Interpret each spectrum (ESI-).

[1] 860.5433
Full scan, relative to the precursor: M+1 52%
231.213 (8) 275.202 (74) [C18H27O2-] 301.218 (21) [C20H29O2-] 303.233 (100) [C20H31O2-] 303.275 (6) 304.236 (6) 500.277 (6) [C25H43NO7P-] 519.546 (4) 528.311 (6) 786.515 (13)
What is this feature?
[M+CH3COO]- of PC 38:8, C46H76NO8P. (p = 0.95). Retention time: 6.7 min. Energy setting: 30.

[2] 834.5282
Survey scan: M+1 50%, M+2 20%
224.069 (7) [C7H15NO5P-] 249.186 (8) [C16H25O2-] 251.201 (95) [C16H27O2-] 252.205 (6) 257.229 (18) 275.202 (16) [C18H27O2-] 277.218 (10) [C18H29O2-] 301.217 (100) [C20H29O2-] 302.224 (7) 303.234 (10) [C20H31O2-] 600.935 (6) 760.496 (28) 768.621 (7)
Annotation?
Level 3: PC 16:2_20:5 | C44H74NO8P | [M+CH3COO]-. Double-bond positions are not determined. Retention time: 6.7 min. Energy setting: 30.

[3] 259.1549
59.014 (71) [C2H3O2-] 73.030 (17) [C3H5O2- loss of C10H18O3] 87.009 (100) [C3H3O3- loss of C10H20O2] 99.045 (32) [C5H7O2- loss of C8H16O3] 143.073 (18) 259.156 (40) [precursor]
Annotation?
Ion formula C13H23O5-; adduct and structure open. (p = 1.00). Retention time: 6.7 min. Energy setting: 30.

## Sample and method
Species: Caenorhabditis elegans
MS platform: Thermo Orbitrap ID-X Tribrid
Study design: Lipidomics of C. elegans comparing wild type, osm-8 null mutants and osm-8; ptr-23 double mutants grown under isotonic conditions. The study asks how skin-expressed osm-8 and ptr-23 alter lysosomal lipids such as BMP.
Medium: NGM plates with OP50, 51 mM NaCl
Genotype: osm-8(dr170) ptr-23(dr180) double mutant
Material: whole worms (day 1 adults)
Time: day 1 adult
Method: negative mode lipidomics, C18
Data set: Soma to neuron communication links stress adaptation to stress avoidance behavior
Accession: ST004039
